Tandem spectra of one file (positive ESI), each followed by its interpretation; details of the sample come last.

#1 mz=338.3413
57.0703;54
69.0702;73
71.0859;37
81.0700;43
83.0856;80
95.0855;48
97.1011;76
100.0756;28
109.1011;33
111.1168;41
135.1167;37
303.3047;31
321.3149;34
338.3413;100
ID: FA 22:1 amide, C22H43NO, [M+H]+ (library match). The chain is known only by its carbons and double bonds. (fatty acid amide). Retention 163 s.
Peak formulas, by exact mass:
57.0703 = C4H9+
69.0702 = C5H9+
71.0859 = C5H11+
81.0700 = C6H9+
83.0856 = C6H11+
95.0855 = C7H11+
97.1011 = C7H13+
100.0756 = C5H10NO+
109.1011 = C8H13+
111.1168 = C8H15+
135.1167 = C10H15+
303.3047 = C22H39+ (H2O + NH3 lost)
321.3149 = C22H41O+ (NH3 lost)
338.3413 = C22H44NO+ (precursor)

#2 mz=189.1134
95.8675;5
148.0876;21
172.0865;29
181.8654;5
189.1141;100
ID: Composition C10H13N4+; not identified further. (p = 0.97). Retention 263 s.
Peak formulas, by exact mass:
148.0876 = C8H10N3+ (C2H3N lost)
172.0865 = C10H10N3+ (NH3 lost)
189.1141 = C10H13N4+ (precursor)

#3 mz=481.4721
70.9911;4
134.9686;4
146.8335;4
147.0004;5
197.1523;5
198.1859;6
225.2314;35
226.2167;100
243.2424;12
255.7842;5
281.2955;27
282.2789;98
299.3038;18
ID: C30H61N2O2+; most likely C30H60N2O2 as [M+H]+. No structure assigned. (p = 0.95). Retention 211 s.
Peak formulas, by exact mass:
198.1859 = C12H24NO+
225.2314 = C14H29N2+
226.2167 = C14H28NO+
243.2424 = C14H31N2O+
281.2955 = C18H37N2+
282.2789 = C18H36NO+ (C12H25NO lost)
Structure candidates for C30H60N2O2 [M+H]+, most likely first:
CCCCCCCCCCCCCCCC(=O)NCCNC(=O)CCCCCCCCCCC (in silico) 0.18
not listed 0.82

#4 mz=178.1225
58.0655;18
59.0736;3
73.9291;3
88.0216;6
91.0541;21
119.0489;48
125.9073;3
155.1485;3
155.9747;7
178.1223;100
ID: Composition C11H16NO+; not identified further. (p = 1.00). Retention 106 s.
Peak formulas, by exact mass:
58.0655 = C3H8N+ (C8H8O lost)
91.0541 = C7H7+ (C4H9NO lost)
119.0489 = C8H7O+ (C3H9N lost)
178.1223 = C11H16NO+ (precursor)
Structure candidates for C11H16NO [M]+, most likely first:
(3-formylphenyl)methyl-trimethylazanium, C[N+](C)(C)Cc1cccc(C=O)c1 0.18
(2-formylphenyl)methyl-trimethylazanium, C[N+](C)(C)Cc1ccccc1C=O 0.18
trimethyl(phenacyl)azanium, C[N+](C)(C)CC(=O)c1ccccc1 0.16
(4-formylphenyl)methyl-trimethylazanium, C[N+](C)(C)Cc1ccc(C=O)cc1 0.04
not listed 0.44

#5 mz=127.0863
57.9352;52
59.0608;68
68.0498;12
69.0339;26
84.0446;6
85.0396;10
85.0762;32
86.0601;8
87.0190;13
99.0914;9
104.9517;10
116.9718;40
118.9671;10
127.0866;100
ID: C6H11N2O+; most likely C6H10N2O as [M+H]+. No structure assigned. (p = 0.92). Retention 249 s.
Peak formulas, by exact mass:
59.0608 = C2H7N2+ (C4H4O lost)
68.0498 = C4H6N+ (C2H5NO lost)
69.0339 = C4H5O+ (C2H6N2 lost)
84.0446 = C4H6NO+ (C2H5N lost)
85.0396 = C3H5N2O+ (C3H6 lost)
85.0762 = C4H9N2+ (C2H2O lost)
86.0601 = C4H8NO+ (C2H3N lost)
99.0914 = C5H11N2+ (CO lost)
127.0866 = C6H11N2O+ (precursor)
Structure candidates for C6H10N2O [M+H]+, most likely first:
2,4-dimethyl-4,5-dihydro-1H-pyrimidin-6-one, CC1=NC(C)CC(=O)N1 0.31
2-methyl-1,4,5,6-tetrahydro-1,3-diazepin-7-one, CC1=NCCCC(=O)N1 0.03
not listed 0.66

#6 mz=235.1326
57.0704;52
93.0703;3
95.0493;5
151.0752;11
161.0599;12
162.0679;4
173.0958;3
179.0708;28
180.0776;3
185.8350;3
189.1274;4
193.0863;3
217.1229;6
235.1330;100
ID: Composition C14H19O3+; not identified further. (p = 1.00). Retention 145 s.
Peak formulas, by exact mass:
57.0704 = C4H9+ (C10H10O3 lost)
93.0703 = C7H9+ (C7H10O3 lost)
95.0493 = C6H7O+ (C8H12O2 lost)
151.0752 = C9H11O2+ (C5H8O lost)
161.0599 = C10H9O2+ (C4H10O lost)
173.0958 = C12H13O+ (C2H6O2 lost)
179.0708 = C10H11O3+ (C4H8 lost)
189.1274 = C13H17O+ (CH2O2 lost)
193.0863 = C11H13O3+ (C3H6 lost)
217.1229 = C14H17O2+ (H2O lost)
235.1330 = C14H19O3+ (precursor)

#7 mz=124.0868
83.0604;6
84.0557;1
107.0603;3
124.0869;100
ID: Composition C6H10N3+; not identified further. (p = 1.00). Retention 253 s.
Peak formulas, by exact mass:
83.0604 = C4H7N2+ (C2H3N lost)
84.0557 = C3H6N3+ (C3H4 lost)
107.0603 = C6H7N2+ (NH3 lost)
124.0869 = C6H10N3+ (precursor)

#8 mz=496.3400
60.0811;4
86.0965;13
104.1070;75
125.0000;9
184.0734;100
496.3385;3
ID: [M+H]+ of LPC 16:0, C24H50NO7P (rule-based lipid annotation). Retention 149 s.
Peak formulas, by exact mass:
86.0965 = C5H12N+
104.1070 = C5H14NO+
125.0000 = C2H6O4P+
184.0734 = C5H15NO4P+
496.3385 = C24H51NO7P+ (precursor)

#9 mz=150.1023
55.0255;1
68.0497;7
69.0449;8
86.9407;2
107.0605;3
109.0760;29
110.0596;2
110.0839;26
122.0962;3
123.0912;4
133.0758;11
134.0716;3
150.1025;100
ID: Composition C8H12N3+; not identified further. (p = 1.00). Retention 260 s.
Peak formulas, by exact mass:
68.0497 = C4H6N+ (C4H6N2 lost)
69.0449 = C3H5N2+ (C5H7N lost)
107.0605 = C6H7N2+ (C2H5N lost)
109.0760 = C6H9N2+ (C2H3N lost)
123.0912 = C7H11N2+ (HCN lost)
133.0758 = C8H9N2+ (NH3 lost)
134.0716 = C7H8N3+ (CH4 lost)
150.1025 = C8H12N3+ (precursor)

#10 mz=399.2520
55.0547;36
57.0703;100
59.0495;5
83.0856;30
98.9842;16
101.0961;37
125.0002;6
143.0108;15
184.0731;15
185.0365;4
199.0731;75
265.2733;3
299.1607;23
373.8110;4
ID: [M+H]+ of C18H39O7P: Tri(butoxyethyl)phosphate, CCCCOCCOP(=O)(OCCOCCCC)OCCOCCCC, or an isomer much like it. Class: Organic phosphoric acids and derivatives. (p = 0.96). Retention 152 s.
Peak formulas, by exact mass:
55.0547 = C4H7+
57.0703 = C4H9+
59.0495 = C3H7O+
83.0856 = C6H11+
98.9842 = H4O4P+
101.0961 = C6H13O+
125.0002 = C2H6O4P+
143.0108 = C2H8O5P+
184.0731 = C9H12O4+•
185.0365 = C8H10O3P+
199.0731 = C6H16O5P+
299.1607 = C12H28O6P+ (C6H12O lost)
Structure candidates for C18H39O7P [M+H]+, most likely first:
Tri(butoxyethyl)phosphate, CCCCOCCOP(=O)(OCCOCCCC)OCCOCCCC 0.48
not listed 0.52

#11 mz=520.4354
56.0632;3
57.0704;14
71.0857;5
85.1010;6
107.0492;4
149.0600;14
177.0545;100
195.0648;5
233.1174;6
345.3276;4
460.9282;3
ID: C32H58NO4+; most likely C32H54O4 as [M+NH4]+. No structure assigned. (p = 0.98). Retention 215 s.
Peak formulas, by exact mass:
57.0704 = C4H9+
71.0857 = C5H11+
85.1010 = C6H13+
107.0492 = C7H7O+
149.0600 = C9H9O2+
177.0545 = C10H9O3+
195.0648 = C10H11O4+
233.1174 = C14H17O3+

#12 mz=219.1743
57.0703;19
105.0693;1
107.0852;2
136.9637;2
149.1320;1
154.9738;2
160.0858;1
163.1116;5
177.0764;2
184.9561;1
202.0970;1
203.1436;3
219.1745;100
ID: C15H23O+; most likely C15H22O as [M+H]+. No structure assigned. (p = 0.94). Retention 154 s.
Peak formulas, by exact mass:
57.0703 = C4H9+ (C11H14O lost)
105.0693 = C8H9+ (C7H14O lost)
107.0852 = C8H11+ (C7H12O lost)
149.1320 = C11H17+ (C4H6O lost)
163.1116 = C11H15O+ (C4H8 lost)
203.1436 = C14H19O+ (CH4 lost)
219.1745 = C15H23O+ (precursor)
Structure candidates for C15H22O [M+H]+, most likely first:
3,5-Di-tert-butylbenzaldehyde, CC(C)(C)c1cc(C=O)cc(C(C)(C)C)c1 0.13
not listed 0.87

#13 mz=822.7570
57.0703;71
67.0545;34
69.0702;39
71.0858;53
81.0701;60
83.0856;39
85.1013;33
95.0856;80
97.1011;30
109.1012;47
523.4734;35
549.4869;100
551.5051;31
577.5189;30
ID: [M+NH4]+ of TG 48:1, C51H96O6 (rule-based lipid annotation). Retention 194 s.
Peak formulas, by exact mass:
57.0703 = C4H9+
67.0545 = C5H7+
69.0702 = C5H9+
71.0858 = C5H11+
81.0701 = C6H9+
83.0856 = C6H11+
85.1013 = C6H13+
95.0856 = C7H11+
97.1011 = C7H13+
109.1012 = C8H13+
523.4734 = C33H63O4+
549.4869 = C35H65O4+
551.5051 = C35H67O4+
577.5189 = C37H69O4+

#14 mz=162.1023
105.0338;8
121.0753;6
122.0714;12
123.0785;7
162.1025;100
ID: Composition C9H12N3+; not identified further. (p = 0.97). Retention 231 s.
Peak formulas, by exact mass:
121.0753 = C7H9N2+ (C2H3N lost)
122.0714 = C6H8N3+ (C3H4 lost)
123.0785 = C6H9N3+•
162.1025 = C9H12N3+ (precursor)

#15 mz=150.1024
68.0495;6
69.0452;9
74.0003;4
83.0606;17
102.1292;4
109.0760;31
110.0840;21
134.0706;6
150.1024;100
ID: Composition C8H12N3+; not identified further. (p = 0.99). Retention 229 s.
Peak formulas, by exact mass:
68.0495 = C4H6N+ (C4H6N2 lost)
69.0452 = C3H5N2+ (C5H7N lost)
83.0606 = C4H7N2+ (C4H5N lost)
109.0760 = C6H9N2+ (C2H3N lost)
134.0706 = C7H8N3+ (CH4 lost)
150.1024 = C8H12N3+ (precursor)

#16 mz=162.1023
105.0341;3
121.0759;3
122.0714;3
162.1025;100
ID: Composition C9H12N3+; not identified further. (p = 0.99). Retention 292 s.
Peak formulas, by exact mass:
121.0759 = C7H9N2+ (C2H3N lost)
122.0714 = C6H8N3+ (C3H4 lost)
162.1025 = C9H12N3+ (precursor)

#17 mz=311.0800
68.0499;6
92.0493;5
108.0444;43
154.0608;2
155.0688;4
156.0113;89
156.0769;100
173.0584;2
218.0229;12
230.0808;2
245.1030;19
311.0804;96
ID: [M+H]+, C12H14N4O4S, COc1cc(NS(=O)(=O)c2ccc(N)cc2)nc(OC)n1, Sulfadimethoxine [level 2]. Belongs to Benzene and substituted derivatives. Retention 127 s.
Peak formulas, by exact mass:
92.0493 = C6H6N+ (*c1ccc(N)cc1)
108.0444 = C6H6NO+
154.0608 = C6H8N3O2+ (*Nc1cc(OC)nc(OC)n1)
156.0113 = C6H6NO2S+ (*S(=O)(=O)c1ccc(N)cc1)
156.0769 = C6H10N3O2+ (*Nc1cc(OC)nc(OC)n1)
218.0229 = C6H8N3O4S+ (*S(=O)(=O)Nc1cc(OC)nc(OC)n1)
245.1030 = C12H13N4O2+ (H2O2S lost)
311.0804 = C12H15N4O4S+ (precursor)

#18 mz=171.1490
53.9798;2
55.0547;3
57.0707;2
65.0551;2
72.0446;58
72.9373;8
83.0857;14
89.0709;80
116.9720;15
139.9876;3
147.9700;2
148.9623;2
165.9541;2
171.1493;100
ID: C9H19N2O+; most likely C9H18N2O as [M+H]+. No structure assigned. (p = 0.98). Retention 192 s.
Peak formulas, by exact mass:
55.0547 = C4H7+ (C5H12N2O lost)
72.0446 = C3H6NO+ (C6H13N lost)
83.0857 = C6H11+ (C3H8N2O lost)
89.0709 = C3H9N2O+ (C6H10 lost)
171.1493 = C9H19N2O+ (precursor)
Structure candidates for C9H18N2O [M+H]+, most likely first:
3-Cyclohexyl-1,1-dimethylurea, CN(C)C(=O)NC1CCCCC1 0.35
not listed 0.65

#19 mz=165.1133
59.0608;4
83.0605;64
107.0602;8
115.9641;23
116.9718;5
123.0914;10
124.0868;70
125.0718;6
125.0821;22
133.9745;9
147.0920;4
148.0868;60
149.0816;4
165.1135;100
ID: Composition C8H13N4+; not identified further. (p = 1.00). Retention 288 s.
Peak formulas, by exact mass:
59.0608 = C2H7N2+ (C6H6N2 lost)
83.0605 = C4H7N2+ (C4H6N2 lost)
107.0602 = C6H7N2+ (C2H6N2 lost)
123.0914 = C7H11N2+ (CH2N2 lost)
124.0868 = C6H10N3+ (C2H3N lost)
125.0821 = C5H9N4+ (C3H4 lost)
148.0868 = C8H10N3+ (NH3 lost)
149.0816 = C7H9N4+ (CH4 lost)
165.1135 = C8H13N4+ (precursor)

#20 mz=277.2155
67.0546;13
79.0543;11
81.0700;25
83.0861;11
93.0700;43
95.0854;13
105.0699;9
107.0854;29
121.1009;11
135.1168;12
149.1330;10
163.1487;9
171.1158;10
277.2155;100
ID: Composition C18H29O2+; not identified further. Class: Fatty Acyls. (p = 1.00). Retention 204 s.
Peak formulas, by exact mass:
67.0546 = C5H7+
79.0543 = C6H7+ (C12H22O2 lost)
81.0700 = C6H9+ (C12H20O2 lost)
83.0861 = C6H11+ (C12H18O2 lost)
93.0700 = C7H9+ (C11H20O2 lost)
95.0854 = C7H11+ (C11H18O2 lost)
105.0699 = C8H9+ (C10H20O2 lost)
107.0854 = C8H11+ (C10H18O2 lost)
121.1009 = C9H13+ (C9H16O2 lost)
135.1168 = C10H15+ (C8H14O2 lost)
149.1330 = C11H17+ (C7H12O2 lost)
163.1487 = C12H19+ (C6H10O2 lost)
277.2155 = C18H29O2+ (precursor)

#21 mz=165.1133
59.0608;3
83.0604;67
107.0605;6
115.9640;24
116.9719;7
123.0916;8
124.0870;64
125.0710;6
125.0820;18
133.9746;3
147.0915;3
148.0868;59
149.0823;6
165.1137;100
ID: Composition C8H13N4+; not identified further. (p = 1.00). Retention 258 s.
Peak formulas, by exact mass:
59.0608 = C2H7N2+ (C6H6N2 lost)
83.0604 = C4H7N2+ (C4H6N2 lost)
107.0605 = C6H7N2+ (C2H6N2 lost)
123.0916 = C7H11N2+ (CH2N2 lost)
124.0870 = C6H10N3+ (C2H3N lost)
125.0820 = C5H9N4+ (C3H4 lost)
148.0868 = C8H10N3+ (NH3 lost)
149.0823 = C7H9N4+ (CH4 lost)
165.1137 = C8H13N4+ (precursor)

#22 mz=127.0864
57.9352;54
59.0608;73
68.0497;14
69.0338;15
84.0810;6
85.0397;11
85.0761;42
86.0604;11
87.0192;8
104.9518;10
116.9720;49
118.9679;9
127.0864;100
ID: C6H11N2O+; most likely C6H10N2O as [M+H]+. No structure assigned. (p = 0.92). Retention 280 s.
Peak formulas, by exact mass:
59.0608 = C2H7N2+ (C4H4O lost)
68.0497 = C4H6N+ (C2H5NO lost)
69.0338 = C4H5O+ (C2H6N2 lost)
84.0810 = C5H10N+ (HNCO lost)
85.0397 = C3H5N2O+ (C3H6 lost)
85.0761 = C4H9N2+ (C2H2O lost)
86.0604 = C4H8NO+ (C2H3N lost)
127.0864 = C6H11N2O+ (precursor)
Structure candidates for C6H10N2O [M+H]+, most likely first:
2,4-dimethyl-4,5-dihydro-1H-pyrimidin-6-one, CC1=NC(C)CC(=O)N1 0.31
2-methyl-1,4,5,6-tetrahydro-1,3-diazepin-7-one, CC1=NCCCC(=O)N1 0.03
not listed 0.66

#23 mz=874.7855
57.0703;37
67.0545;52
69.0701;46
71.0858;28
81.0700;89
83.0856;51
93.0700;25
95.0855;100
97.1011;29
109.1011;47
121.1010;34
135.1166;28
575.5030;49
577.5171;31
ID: Lipid: TG 52:3 (C55H100O6, [M+NH4]+). Retention 257 s.
Peak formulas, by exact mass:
57.0703 = C4H9+
67.0545 = C5H7+
69.0701 = C5H9+
71.0858 = C5H11+
81.0700 = C6H9+
83.0856 = C6H11+
93.0700 = C7H9+
95.0855 = C7H11+
97.1011 = C7H13+
109.1011 = C8H13+
121.1010 = C9H13+
135.1166 = C10H15+
575.5030 = C37H67O4+
577.5171 = C37H69O4+

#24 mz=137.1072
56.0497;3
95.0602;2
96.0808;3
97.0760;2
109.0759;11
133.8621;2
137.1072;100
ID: Composition C8H13N2+; not identified further. (p = 1.00). Retention 276 s.
Peak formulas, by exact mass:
56.0497 = C3H6N+ (C5H7N lost)
95.0602 = C5H7N2+ (C3H6 lost)
96.0808 = C6H10N+ (C2H3N lost)
97.0760 = C5H9N2+ (C3H4 lost)
109.0759 = C6H9N2+ (C2H4 lost)
137.1072 = C8H13N2+ (precursor)

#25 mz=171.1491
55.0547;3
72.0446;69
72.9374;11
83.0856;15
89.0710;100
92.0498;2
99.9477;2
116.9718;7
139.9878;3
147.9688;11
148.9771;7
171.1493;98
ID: C9H19N2O+; most likely C9H18N2O as [M+H]+. No structure assigned. (p = 0.99). Retention 162 s.
Peak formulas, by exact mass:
72.0446 = C3H6NO+ (C6H13N lost)
83.0856 = C6H11+ (C3H8N2O lost)
89.0710 = C3H9N2O+ (C6H10 lost)
171.1493 = C9H19N2O+ (precursor)
Structure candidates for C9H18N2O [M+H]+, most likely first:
3-Cyclohexyl-1,1-dimethylurea, CN(C)C(=O)NC1CCCCC1 0.35
not listed 0.65

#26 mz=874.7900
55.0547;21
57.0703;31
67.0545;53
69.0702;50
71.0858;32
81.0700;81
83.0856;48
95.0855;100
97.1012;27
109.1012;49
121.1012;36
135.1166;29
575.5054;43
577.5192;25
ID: [M+NH4]+ of TG 52:3, C55H100O6 (rule-based lipid annotation). Only the total of carbons and double bonds is known. Retention 288 s.
Peak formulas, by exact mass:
55.0547 = C4H7+
57.0703 = C4H9+
67.0545 = C5H7+
69.0702 = C5H9+
71.0858 = C5H11+
81.0700 = C6H9+
83.0856 = C6H11+
95.0855 = C7H11+
97.1012 = C7H13+
109.1012 = C8H13+
121.1012 = C9H13+
135.1166 = C10H15+
575.5054 = C37H67O4+
577.5192 = C37H69O4+

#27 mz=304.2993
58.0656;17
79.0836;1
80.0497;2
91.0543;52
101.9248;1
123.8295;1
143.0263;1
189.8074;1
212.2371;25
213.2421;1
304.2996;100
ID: [M]+ of C21H38N: Benzododecinium, CCCCCCCCCCCC[N+](C)(C)Cc1ccccc1, or an isomer much like it. Class: Benzene and substituted derivatives. (p = 0.95). Retention 150 s.
Peak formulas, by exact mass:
58.0656 = C3H8N+
80.0497 = C5H6N+
91.0543 = C7H7+
212.2371 = C14H30N+ (C7H8 lost)
304.2996 = C21H38N+ (precursor)
Structure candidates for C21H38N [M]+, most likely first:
Benzododecinium, CCCCCCCCCCCC[N+](C)(C)Cc1ccccc1 0.48
not listed 0.52

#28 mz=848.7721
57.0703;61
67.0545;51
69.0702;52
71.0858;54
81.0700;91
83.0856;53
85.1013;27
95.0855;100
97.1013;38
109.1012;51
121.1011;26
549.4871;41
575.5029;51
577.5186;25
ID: Level 3: TG 50:2 | C53H98O6 | [M+NH4]+. Retention 192 s.
Peak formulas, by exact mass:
57.0703 = C4H9+
67.0545 = C5H7+
69.0702 = C5H9+
71.0858 = C5H11+
81.0700 = C6H9+
83.0856 = C6H11+
85.1013 = C6H13+
95.0855 = C7H11+
97.1013 = C7H13+
109.1012 = C8H13+
121.1011 = C9H13+
549.4871 = C35H65O4+
575.5029 = C37H67O4+
577.5186 = C37H69O4+

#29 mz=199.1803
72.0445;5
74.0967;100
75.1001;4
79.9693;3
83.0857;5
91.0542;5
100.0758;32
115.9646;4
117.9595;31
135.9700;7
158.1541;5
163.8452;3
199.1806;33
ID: C11H23N2O+; most likely C11H22N2O as [M+H]+. No structure assigned. Class: Organic carbonic acids and derivatives. (p = 0.95). Retention 155 s.
Peak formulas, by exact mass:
72.0445 = C3H6NO+ (C8H17N lost)
74.0967 = C4H12N+ (C7H11NO lost)
83.0857 = C6H11+ (C5H12N2O lost)
91.0542 = C7H7+ (C4H16N2O lost)
100.0758 = C5H10NO+ (C6H13N lost)
158.1541 = C9H20NO+ (C2H3N lost)
199.1806 = C11H23N2O+ (precursor)
Structure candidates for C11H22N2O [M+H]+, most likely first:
3-cyclohexyl-1,1-diethylurea, CCN(CC)C(=O)NC1CCCCC1 0.21
not listed 0.79

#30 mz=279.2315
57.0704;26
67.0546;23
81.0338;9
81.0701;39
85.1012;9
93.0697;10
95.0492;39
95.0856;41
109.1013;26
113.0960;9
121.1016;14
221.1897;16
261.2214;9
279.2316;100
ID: Composition C18H31O2+; not identified further. (p = 0.99). Retention 147 s.
Peak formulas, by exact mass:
57.0704 = C4H9+
67.0546 = C5H7+
81.0338 = C5H5O+ (C13H26O lost)
81.0701 = C6H9+ (C12H22O2 lost)
85.1012 = C6H13+ (C12H18O2 lost)
93.0697 = C7H9+ (C11H22O2 lost)
95.0492 = C6H7O+ (C12H24O lost)
95.0856 = C7H11+ (C11H20O2 lost)
109.1013 = C8H13+ (C10H18O2 lost)
113.0960 = C7H13O+ (C11H18O lost)
121.1016 = C9H13+ (C9H18O2 lost)
221.1897 = C15H25O+ (C3H6O lost)
261.2214 = C18H29O+ (H2O lost)
279.2316 = C18H31O2+ (precursor)

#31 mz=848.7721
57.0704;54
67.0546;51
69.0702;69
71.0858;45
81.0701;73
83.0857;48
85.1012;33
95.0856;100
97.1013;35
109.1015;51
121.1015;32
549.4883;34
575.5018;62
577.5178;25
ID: triacylglycerol; TG 50:2; C53H98O6; [M+NH4]+. Only the total of carbons and double bonds is known. Retention 161 s.
Peak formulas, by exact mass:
57.0704 = C4H9+
67.0546 = C5H7+
69.0702 = C5H9+
71.0858 = C5H11+
81.0701 = C6H9+
83.0857 = C6H11+
85.1012 = C6H13+
95.0856 = C7H11+
97.1013 = C7H13+
109.1015 = C8H13+
121.1015 = C9H13+
549.4883 = C35H65O4+
575.5018 = C37H67O4+
577.5178 = C37H69O4+

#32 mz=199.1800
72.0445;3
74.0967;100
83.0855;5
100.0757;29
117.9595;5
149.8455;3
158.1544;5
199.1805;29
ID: C11H23N2O+; most likely C11H22N2O as [M+H]+. No structure assigned. Class: Organic carbonic acids and derivatives. (p = 0.95). Retention 185 s.
Peak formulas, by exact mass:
74.0967 = C4H12N+ (C7H11NO lost)
83.0855 = C6H11+ (C5H12N2O lost)
100.0757 = C5H10NO+ (C6H13N lost)
158.1544 = C9H20NO+ (C2H3N lost)
199.1805 = C11H23N2O+ (precursor)
Structure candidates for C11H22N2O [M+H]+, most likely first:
3-cyclohexyl-1,1-diethylurea, CCN(CC)C(=O)NC1CCCCC1 0.20
not listed 0.80

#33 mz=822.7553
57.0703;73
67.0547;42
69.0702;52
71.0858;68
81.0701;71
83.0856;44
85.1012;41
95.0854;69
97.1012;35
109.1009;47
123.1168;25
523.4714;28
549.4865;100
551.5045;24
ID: Lipid: TG 48:1 (C51H96O6, [M+NH4]+). Only the total of carbons and double bonds is known. Retention 163 s.
Peak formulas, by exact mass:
57.0703 = C4H9+
67.0547 = C5H7+
69.0702 = C5H9+
71.0858 = C5H11+
81.0701 = C6H9+
83.0856 = C6H11+
85.1012 = C6H13+
95.0854 = C7H11+
97.1012 = C7H13+
109.1009 = C8H13+
123.1168 = C9H15+
523.4714 = C33H63O4+
549.4865 = C35H65O4+
551.5045 = C35H67O4+

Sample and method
Mass spectrometer: Q Exactive
Run type: blank
Title: ABX 3D Mouse Plates 22-28
Keywords: 3DMouse
